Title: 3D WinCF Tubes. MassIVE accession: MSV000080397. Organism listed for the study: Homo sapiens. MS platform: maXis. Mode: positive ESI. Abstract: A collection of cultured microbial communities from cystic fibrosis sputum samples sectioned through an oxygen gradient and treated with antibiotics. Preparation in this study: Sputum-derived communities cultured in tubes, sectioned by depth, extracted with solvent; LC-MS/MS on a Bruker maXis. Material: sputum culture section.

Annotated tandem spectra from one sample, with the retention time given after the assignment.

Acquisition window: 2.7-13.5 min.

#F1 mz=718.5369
	575.5023: 100 = C37H67O4+
	184.0717: 82
	577.5198: 81 = C37H69O4+
	576.5097: 33 = C33H71NO4P+
	578.5218: 25
	343.2195: 24
	239.2315: 20
	265.2541: 18
	169.1550: 14
	337.2721: 14 = C21H37O3+
	263.2332: 13
	185.0756: 13
	142.0355: 13
	222.1895: 13
	349.9560: 13
	621.2991: 12
	478.2998: 12
	211.1268: 12
ID: Composition C39H77NO8P+; not identified further. Class: Glycerophospholipids. Estimated probability 0.97. RT 469 s.

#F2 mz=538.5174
	264.2665: 100 = C18H34N+
	265.2689: 21
	282.2769: 11 = C18H36NO+
	252.2677: 9 = C17H34N+
	536.5948: 4
	283.2831: 4
	95.0828: 3
	198.2157: 3
	121.1000: 2
	253.2711: 2
	254.2846: 2
	266.2739: 2
	536.5012: 2
	118.1286: 2
	492.5752: 2
	520.5081: 2
ID: Head-group and chain ions give ceramide: Cer 18:1;O2/16:0, C34H67NO3, [M+H]+. Double-bond positions are not determined. RT 760 s.

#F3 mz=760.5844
	184.0709: 100
	758.5914: 12
	157.0438: 11
	378.0453: 10
	446.8685: 10
	68.9667: 9
	290.0978: 9
	581.3344: 9
	183.9994: 9 = C3H7NO6P+
	623.9749: 9
	411.1774: 9
	131.0656: 8
	346.0827: 8
	577.1194: 8
	542.1729: 8
	646.2424: 8
	432.9680: 8
	443.1405: 8
ID: [M+H]+ of PC 34:1, C42H82NO8P (rule-based lipid annotation). RT 377 s.

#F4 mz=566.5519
	264.2661: 100 = C18H34N+
	282.2755: 54
	265.2681: 24
	310.3098: 16 = C20H40NO+
	283.2735: 14
	284.2787: 10
	311.3134: 10
	309.3228: 8
	252.2959: 8
	327.3302: 8
	97.1021: 6 = C7H13+
	282.3353: 6
	566.5598: 6
	312.3153: 6
	283.3203: 6
	236.2370: 6 = C16H30N+
	254.2764: 6
	266.2442: 6
ID: Fragments are those of a ceramide. Mass fits Cer 18:1;O2/18:0, C36H71NO3, as [M+H]+. RT 681 s.

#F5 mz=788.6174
	184.0725: 100
	437.1988: 18
	517.5350: 18 = C36H69O+
	788.6154: 16 = C44H87NO8P+ precursor
	786.6428: 16
	705.0959: 15
	109.0937: 14
	164.0131: 14
	505.0213: 13
	284.1365: 13
	173.0787: 13 = C8H13O4+
	163.1029: 12
	232.1055: 12
	257.0652: 12
	168.0371: 12
	184.1132: 12
	496.2236: 12
	329.1765: 11
ID: Fragments are those of a phosphatidylcholine. Mass fits PC 36:1, C44H86NO8P, as [M+H]+. RT 372 s.

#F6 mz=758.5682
	184.0714: 100
	755.6491: 13
	758.5695: 13 = C42H81NO8P+ precursor
	756.5602: 11
	185.0711: 8
	717.4399: 7
	516.5303: 7
	281.9987: 7
	560.4941: 7
	184.1016: 6
	640.4988: 6 = C37H71NO5P+
	97.0710: 6
	756.6641: 6
	216.9233: 6
	107.0887: 6
	167.9869: 6
	524.3714: 6 = C26H55NO7P+
	95.0660: 5
ID: Lipid PC 34:2 (C42H80NO8P, [M+H]+); chains and positions are not fixed. Estimated probability 1.00. RT 768 s.

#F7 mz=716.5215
	575.5022: 100 = C37H67O4+
	577.5133: 38
	576.5041: 33
	578.5145: 22 = C36H68NO4+
	184.0705: 22
	137.1312: 14 = C10H17+
	714.5067: 12
	336.0283: 10
	253.2356: 9
	239.2319: 9
	120.9610: 9
	306.2750: 9
	301.2827: 9
	164.0079: 9
	263.2373: 9 = C18H31O+
	145.9928: 8
	180.1399: 8
	454.2859: 8
ID: Composition C39H75NO8P+; not identified further. Class: Glycerophospholipids. Estimated probability 0.97. RT 787 s.

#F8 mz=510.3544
	369.3365: 100 = C23H45O3+
	155.0093: 23 = C3H8O5P+
	338.3392: 23 = C22H44NO+
	370.3372: 20
	123.1130: 16
	98.9861: 16
	109.0954: 15
	97.1004: 10 = C7H13+
	318.6895: 9
	364.2931: 9 = C19H43NO3P+
	143.1673: 9
	334.3245: 9
	508.2553: 9
	208.1499: 9
	216.0594: 9
	185.9706: 9
	321.2212: 9
	370.2858: 8
ID: Composition C25H53NO7P+; not identified further. Estimated probability 0.96. RT 483 s.

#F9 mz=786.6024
	184.0720: 100
	185.0758: 24
	301.0724: 15
	187.1058: 14
	338.2696: 14 = C20H36NO3+
	161.0151: 13
	133.0052: 13 = C4H6O3P+
	300.2692: 13 = C21H34N+
	578.5305: 12
	601.5140: 12 = C39H69O4+
	120.9698: 12
	550.9719: 11
	724.1251: 11
	264.2607: 11
	617.1426: 11
	319.2155: 11
	553.1157: 11
	605.5391: 11
ID: Level 3: PC 36:2 | C44H84NO8P | [M+H]+. RT 384 s.

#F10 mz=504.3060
	461.2635: 100 = C21H43NaO7P+ (C2H5N lost)
	341.3063: 64 = C21H41O3+
	462.2665: 42
	443.2502: 27 = C21H41NaO6P+ (C2H7NO lost)
	342.3047: 20
	164.0080: 17 = C2H8NNaO4P+
	463.2705: 17
	195.0034: 15
	504.2994: 13 = C23H48NNaO7P+ precursor
	382.3081: 11 = C19H45NO4P+
	154.0690: 10
	145.9987: 10 = C4H5NO3P+
	461.2035: 10
	340.2580: 9
	105.0679: 9
	222.1861: 9 = C14H24NO+
	120.9623: 8
	387.1685: 8
ID: Composition C23H48NNaO7P+; not identified further. Class: Glycerophospholipids. Estimated probability 0.92. RT 440 s.

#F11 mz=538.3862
	397.3675: 100 = C25H49O3+
	398.3686: 46
	366.3708: 25 = C24H48NO+
	323.3298: 11 = C22H43O+
	173.0188: 10
	367.3780: 10
	216.0628: 8 = C5H15NO6P+
	264.2675: 7 = C18H34N+
	366.4040: 7
	399.3719: 7
	109.1008: 7 = C8H13+
	198.0510: 6 = C5H13NO5P+
	536.6159: 5
	213.1055: 5
	95.0846: 5 = C7H11+
	213.1820: 5
	89.0528: 5
	199.0538: 5
ID: Lipid: LPE 22:0 (C27H56NO7P, [M+H]+). RT 533 s.

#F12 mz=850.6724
	850.6727: 100 = C50H93NO7P+ precursor
	780.5498: 51
	782.5663: 47
	184.0724: 35
	781.5613: 33
	725.5619: 23
	783.5546: 22
	322.0161: 22
	650.3221: 17
	506.5002: 16
	575.5065: 16 = C37H67O4+
	104.1060: 16 = C5H14NO+
	188.0284: 16
	207.9950: 16
	667.5902: 16
	265.9789: 15
	289.2013: 15
	185.0878: 14
ID: ether phosphatidylcholine; PC O-42:5; C50H92NO7P; [M+H]+. RT 602 s.
